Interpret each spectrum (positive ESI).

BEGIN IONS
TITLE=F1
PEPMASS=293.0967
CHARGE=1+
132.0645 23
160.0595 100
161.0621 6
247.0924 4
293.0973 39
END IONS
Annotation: [M+H]+ of C10H16N2O8: EDTA, O=C(O)CN(CCN(CC(=O)O)CC(=O)O)CC(=O)O. Class: Carboxylic acids and derivatives. Retention 17 s.
Fragment ions: m/z 132.0645 C5H10NO3+ | m/z 160.0595 C6H10NO4+ (*CCN(CC(=O)O)CC(=O)O) | m/z 247.0924 C9H15N2O6+ (loss of CH2O2) | m/z 293.0973 C10H17N2O8+ (precursor)
Ranked candidates for C10H16N2O8 [M+H]+: EDTA, O=C(O)CN(CCN(CC(=O)O)CC(=O)O)CC(=O)O, p=0.94 | not listed, p=0.06

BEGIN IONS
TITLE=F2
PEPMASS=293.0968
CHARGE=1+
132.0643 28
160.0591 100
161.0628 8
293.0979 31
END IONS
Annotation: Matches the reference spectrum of EDTA. Formula C10H16N2O8, ion [M+H]+, structure O=C(O)CN(CCN(CC(=O)O)CC(=O)O)CC(=O)O. (Organic acids and derivatives > Carboxylic acids and derivatives). Retention 18 s.
Fragment ions: m/z 132.0643 C5H10NO3+ | m/z 160.0591 C6H10NO4+ (*CCN(CC(=O)O)CC(=O)O) | m/z 293.0979 C10H17N2O8+ (precursor)

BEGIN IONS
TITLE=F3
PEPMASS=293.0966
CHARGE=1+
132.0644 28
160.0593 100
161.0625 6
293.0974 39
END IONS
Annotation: [M+H]+ of C10H16N2O8: EDTA, O=C(O)CN(CCN(CC(=O)O)CC(=O)O)CC(=O)O. Class: Carboxylic acids and derivatives. Retention 19 s.
Fragment ions: m/z 132.0644 C5H10NO3+ | m/z 160.0593 C6H10NO4+ (*CCN(CC(=O)O)CC(=O)O) | m/z 293.0974 C10H17N2O8+ (precursor)
Ranked candidates for C10H16N2O8 [M+H]+: EDTA, O=C(O)CN(CCN(CC(=O)O)CC(=O)O)CC(=O)O, p=0.94 | not listed, p=0.06

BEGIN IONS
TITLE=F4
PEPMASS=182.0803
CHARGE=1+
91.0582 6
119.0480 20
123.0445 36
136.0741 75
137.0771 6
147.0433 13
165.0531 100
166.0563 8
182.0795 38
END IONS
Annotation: Tyrosine, C9H11NO3, [M+H]+, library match (level 2). SMILES NC(Cc1ccc(O)cc1)C(=O)O. Class: Organic acids and derivatives > Carboxylic acids and derivatives. Retention 22 s.
Fragment ions: m/z 119.0480 C8H7O+ (loss of CH5NO2) | m/z 123.0445 C7H7O2+ (loss of C2H5NO) | m/z 136.0741 C8H10NO+ (loss of CH2O2) | m/z 147.0433 C9H7O2+ (loss of H2O + NH3) | m/z 165.0531 C9H9O3+ (loss of NH3) | m/z 182.0795 C9H12NO3+ (precursor)

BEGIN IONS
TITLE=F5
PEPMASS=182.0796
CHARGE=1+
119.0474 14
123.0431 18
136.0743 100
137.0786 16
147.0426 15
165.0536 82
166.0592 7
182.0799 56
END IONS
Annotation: Tyrosine, C9H11NO3, [M+H]+, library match (level 2). SMILES NC(Cc1ccc(O)cc1)C(=O)O. Compound class: Carboxylic acids and derivatives. Retention 23 s.
Fragment ions: m/z 119.0474 C8H7O+ (loss of CH5NO2) | m/z 123.0431 C7H7O2+ (loss of C2H5NO) | m/z 136.0743 C8H10NO+ (loss of CH2O2) | m/z 147.0426 C9H7O2+ (loss of H2O + NH3) | m/z 165.0536 C9H9O3+ (loss of NH3) | m/z 182.0799 C9H12NO3+ (precursor)

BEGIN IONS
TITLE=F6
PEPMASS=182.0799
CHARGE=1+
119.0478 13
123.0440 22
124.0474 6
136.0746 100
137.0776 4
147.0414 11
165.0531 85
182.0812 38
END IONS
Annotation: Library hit: Tyrosine; C9H11NO3; [M+H]+; NC(Cc1ccc(O)cc1)C(=O)O. Compound class: Carboxylic acids and derivatives. Retention 24 s.
Fragment ions: m/z 119.0478 C8H7O+ (loss of CH5NO2) | m/z 123.0440 C7H7O2+ (loss of C2H5NO) | m/z 136.0746 C8H10NO+ (loss of CH2O2) | m/z 165.0531 C9H9O3+ (loss of NH3) | m/z 182.0812 C9H12NO3+ (precursor)

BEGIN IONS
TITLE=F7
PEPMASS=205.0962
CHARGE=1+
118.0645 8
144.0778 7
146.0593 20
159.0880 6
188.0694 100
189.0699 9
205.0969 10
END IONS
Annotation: C11H12N2O2, seen as [M+H]+. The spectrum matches Tryptophan, NC(Cc1c[nH]c2ccccc12)C(=O)O (MSI level 2). Could also be O=C(O)CNCc1c[nH]c2ccccc12. Class: Indoles and derivatives. Retention 79 s.
Fragment ions: m/z 118.0645 C8H8N+ (loss of C3H5NO2) | m/z 146.0593 C9H8NO+ (loss of C2H5NO) | m/z 188.0694 C11H10NO2+ (loss of NH3) | m/z 205.0969 C11H13N2O2+ (precursor)

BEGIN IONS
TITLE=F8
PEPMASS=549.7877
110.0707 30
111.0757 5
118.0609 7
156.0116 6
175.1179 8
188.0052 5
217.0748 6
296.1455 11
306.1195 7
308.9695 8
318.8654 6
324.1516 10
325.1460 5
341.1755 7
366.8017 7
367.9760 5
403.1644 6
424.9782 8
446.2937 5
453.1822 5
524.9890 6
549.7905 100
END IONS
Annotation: Not annotated. Retention 149 s.

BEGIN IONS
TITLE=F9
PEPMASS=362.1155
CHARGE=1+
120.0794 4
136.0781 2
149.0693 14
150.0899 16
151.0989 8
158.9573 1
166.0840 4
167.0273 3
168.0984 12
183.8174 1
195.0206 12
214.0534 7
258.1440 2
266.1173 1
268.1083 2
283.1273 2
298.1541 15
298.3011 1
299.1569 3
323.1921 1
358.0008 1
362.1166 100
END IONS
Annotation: [M+H]+ of C17H19N3O4S: Omeprazole sulfone, COc1ccc2nc(S(=O)(=O)Cc3ncc(C)c(OC)c3C)[nH]c2c1. Class: Benzimidazoles. Retention 182 s.
Fragment ions: m/z 120.0794 C8H10N+ | m/z 136.0781 C5H14NOS+ | m/z 149.0693 C8H9N2O+ (*c1nc2ccc(OC)cc2[nH]1) | m/z 150.0899 C9H12NO+ (*Cc1ncc(C)c(OC)c1C) | m/z 166.0840 C9H12NO2+ | m/z 167.0273 C7H7N2OS+ | m/z 214.0534 C9H12NO3S+ (*S(=O)(=O)Cc1ncc(C)c(OC)c1C) | m/z 298.1541 C17H20N3O2+ (loss of O2S) | m/z 362.1166 C17H20N3O4S+ (precursor)
Ranked candidates for C17H19N3O4S [M+H]+: Omeprazole sulfone, COc1ccc2nc(S(=O)(=O)Cc3ncc(C)c(OC)c3C)[nH]c2c1, p=0.93 | not listed, p=0.07

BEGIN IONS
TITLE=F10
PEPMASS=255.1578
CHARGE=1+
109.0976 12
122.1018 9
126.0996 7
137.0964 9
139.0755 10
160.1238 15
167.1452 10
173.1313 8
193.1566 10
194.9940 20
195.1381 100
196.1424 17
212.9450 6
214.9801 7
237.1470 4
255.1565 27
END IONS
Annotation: Composition C14H23O4+; not identified further. Retention 220 s.
Fragment ions: m/z 137.0964 C9H13O+ | m/z 139.0755 C8H11O2+ | m/z 173.1313 C13H17+ (loss of CH6O4) | m/z 193.1566 C13H21O+ (loss of CH2O3) | m/z 195.1381 C12H19O2+ (loss of C2H4O2) | m/z 237.1470 C14H21O3+ (loss of H2O) | m/z 255.1565 C14H23O4+ (precursor)

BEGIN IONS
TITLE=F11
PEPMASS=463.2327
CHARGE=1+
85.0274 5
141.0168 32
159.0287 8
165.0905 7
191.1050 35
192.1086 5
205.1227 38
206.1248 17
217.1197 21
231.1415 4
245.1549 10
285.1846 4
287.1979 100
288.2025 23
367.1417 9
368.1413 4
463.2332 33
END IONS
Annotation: Composition C25H35O8+; not identified further. Retention 228 s.
Fragment ions: m/z 85.0274 C4H5O2+ | m/z 141.0168 C6H5O4+ | m/z 159.0287 C6H7O5+ | m/z 165.0905 C10H13O2+ | m/z 191.1050 C12H15O2+ | m/z 205.1227 C13H17O2+ | m/z 217.1197 C14H17O2+ | m/z 245.1549 C16H21O2+ | m/z 285.1846 C19H25O2+ | m/z 287.1979 C19H27O2+ | m/z 463.2332 C25H35O8+ (precursor)

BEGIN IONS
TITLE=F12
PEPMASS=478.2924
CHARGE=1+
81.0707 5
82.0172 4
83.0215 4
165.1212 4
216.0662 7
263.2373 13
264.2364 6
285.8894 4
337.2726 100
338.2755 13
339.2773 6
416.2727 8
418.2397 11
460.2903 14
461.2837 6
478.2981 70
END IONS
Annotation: Level 3: LPE 18:2 | C23H44NO7P | [M+H]+. Retention 254 s.
Fragment ions: m/z 81.0707 C6H9+ | m/z 216.0662 C12H10NO3+ | m/z 263.2373 C18H31O+ | m/z 337.2726 C21H37O3+

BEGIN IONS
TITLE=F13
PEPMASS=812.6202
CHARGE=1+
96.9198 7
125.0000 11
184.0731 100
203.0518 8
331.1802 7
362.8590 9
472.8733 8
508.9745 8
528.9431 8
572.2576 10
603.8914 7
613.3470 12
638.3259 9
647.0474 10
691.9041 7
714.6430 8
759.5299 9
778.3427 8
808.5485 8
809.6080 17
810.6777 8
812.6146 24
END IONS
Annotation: Lipid: PC 38:3 (C46H86NO8P, [M+H]+). Retention 279 s.
Fragment ions: m/z 125.0000 C2H6O4P+ | m/z 714.6430 C46H84NO4+ (loss of H3PO4) | m/z 812.6146 C46H87NO8P+ (precursor)

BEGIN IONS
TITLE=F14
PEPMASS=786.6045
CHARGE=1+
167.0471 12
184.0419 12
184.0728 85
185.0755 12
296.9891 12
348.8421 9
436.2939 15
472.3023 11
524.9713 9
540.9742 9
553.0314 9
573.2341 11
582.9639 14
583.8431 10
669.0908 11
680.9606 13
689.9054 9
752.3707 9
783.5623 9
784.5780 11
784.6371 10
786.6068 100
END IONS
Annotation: [M+H]+ of PC 36:2, C44H84NO8P (rule-based lipid annotation). Retention 281 s.
Fragment ions: m/z 184.0728 C5H15NO4P+ | m/z 472.3023 C21H47NO8P+

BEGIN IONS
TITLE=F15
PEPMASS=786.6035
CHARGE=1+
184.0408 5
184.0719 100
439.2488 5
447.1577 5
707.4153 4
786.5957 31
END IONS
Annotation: Lipid: PC 36:2 (C44H84NO8P, [M+H]+). Retention 285 s.
Fragment ions: m/z 184.0719 C5H15NO4P+ | m/z 786.5957 C44H85NO8P+ (precursor)

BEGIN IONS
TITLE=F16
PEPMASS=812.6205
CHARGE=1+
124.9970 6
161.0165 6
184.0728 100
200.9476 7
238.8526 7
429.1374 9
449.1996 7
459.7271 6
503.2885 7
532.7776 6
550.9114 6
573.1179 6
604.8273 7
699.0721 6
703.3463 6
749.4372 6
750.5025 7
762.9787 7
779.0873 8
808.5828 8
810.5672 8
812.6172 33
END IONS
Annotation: PC 38:3, C46H86NO8P, [M+H]+; phosphatidylcholine by its class-specific fragments. Retention 286 s.
Fragment ions: m/z 184.0728 C5H15NO4P+ | m/z 812.6172 C46H87NO8P+ (precursor)

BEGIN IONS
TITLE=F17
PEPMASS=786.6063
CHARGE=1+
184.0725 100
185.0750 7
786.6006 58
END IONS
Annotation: Composition C44H85NO8P+; not identified further. Class: Glycerophospholipids. Retention 301 s.
Fragment ions: m/z 184.0725 C5H15NO4P+ | m/z 786.6006 C44H85NO8P+ (precursor)

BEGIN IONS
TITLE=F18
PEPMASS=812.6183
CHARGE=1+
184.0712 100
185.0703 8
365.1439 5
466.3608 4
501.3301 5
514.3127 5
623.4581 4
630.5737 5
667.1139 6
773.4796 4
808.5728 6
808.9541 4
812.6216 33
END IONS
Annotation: Level 3: PC 38:3 | C46H86NO8P | [M+H]+. Retention 302 s.
Fragment ions: m/z 184.0712 C5H15NO4P+ | m/z 466.3608 C24H53NO5P+ | m/z 501.3301 C27H50O6P+ | m/z 623.4581 C33H68O8P+ | m/z 812.6216 C46H87NO8P+ (precursor)

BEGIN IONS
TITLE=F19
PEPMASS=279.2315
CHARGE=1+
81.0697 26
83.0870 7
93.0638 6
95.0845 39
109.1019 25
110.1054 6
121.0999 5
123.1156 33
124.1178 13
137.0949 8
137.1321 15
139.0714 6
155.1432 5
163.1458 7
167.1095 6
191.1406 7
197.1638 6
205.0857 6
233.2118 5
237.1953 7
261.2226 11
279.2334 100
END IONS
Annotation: Composition C18H31O2+; not identified further. Retention 304 s.
Fragment ions: m/z 81.0697 C6H9+ | m/z 95.0845 C7H11+ | m/z 109.1019 C8H13+ | m/z 121.0999 C9H13+ | m/z 123.1156 C9H15+ | m/z 137.0949 C9H13O+ | m/z 137.1321 C10H17+ | m/z 155.1432 C10H19O+ | m/z 163.1458 C12H19+ | m/z 191.1406 C13H19O+ (loss of C5H12O) | m/z 261.2226 C18H29O+ (loss of H2O) | m/z 279.2334 C18H31O2+ (precursor)

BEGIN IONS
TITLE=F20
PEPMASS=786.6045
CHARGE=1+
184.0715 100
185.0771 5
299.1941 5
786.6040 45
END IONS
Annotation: Fragments are those of a phosphatidylcholine. Mass fits PC 36:2, C44H84NO8P, as [M+H]+. Retention 310 s.
Fragment ions: m/z 184.0715 C5H15NO4P+ | m/z 786.6040 C44H85NO8P+ (precursor)

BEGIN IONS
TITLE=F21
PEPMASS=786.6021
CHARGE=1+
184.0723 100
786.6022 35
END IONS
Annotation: PC 36:2, C44H84NO8P, [M+H]+; phosphatidylcholine by its class-specific fragments. Only the total of carbons and double bonds is known. Retention 319 s.
Fragment ions: m/z 184.0723 C5H15NO4P+ | m/z 786.6022 C44H85NO8P+ (precursor)

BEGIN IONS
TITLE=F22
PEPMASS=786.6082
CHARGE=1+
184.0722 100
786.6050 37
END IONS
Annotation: Composition C44H85NO8P+; not identified further. Class: Glycerophospholipids. Retention 323 s.
Fragment ions: m/z 184.0722 C5H15NO4P+ | m/z 786.6050 C44H85NO8P+ (precursor)

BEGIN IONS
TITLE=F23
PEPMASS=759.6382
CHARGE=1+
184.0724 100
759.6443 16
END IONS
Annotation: Lipid: SM 38:1;O2 (C43H87N2O6P, [M+H]+). Sum composition; the individual chains are not resolved. Retention 328 s.
Fragment ions: m/z 184.0724 C5H15NO4P+

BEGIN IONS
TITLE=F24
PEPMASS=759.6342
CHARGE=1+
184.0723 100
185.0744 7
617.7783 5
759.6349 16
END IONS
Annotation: sphingomyelin; SM 38:1;O2; C43H87N2O6P; [M+H]+. Retention 332 s.
Fragment ions: m/z 184.0723 C5H15NO4P+ | m/z 759.6349 C43H88N2O6P+ (precursor)

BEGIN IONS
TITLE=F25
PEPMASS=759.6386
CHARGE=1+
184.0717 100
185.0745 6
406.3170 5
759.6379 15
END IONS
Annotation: SM 38:1;O2, C43H87N2O6P, [M+H]+; sphingomyelin by its class-specific fragments. Retention 333 s.
Fragment ions: m/z 184.0717 C5H15NO4P+ | m/z 759.6379 C43H88N2O6P+ (precursor)

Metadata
Sample origin: Homo sapiens
MS platform: maXis
Study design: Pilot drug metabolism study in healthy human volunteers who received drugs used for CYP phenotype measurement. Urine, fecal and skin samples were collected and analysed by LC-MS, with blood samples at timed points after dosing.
Study: DrugMetabolism
MassIVE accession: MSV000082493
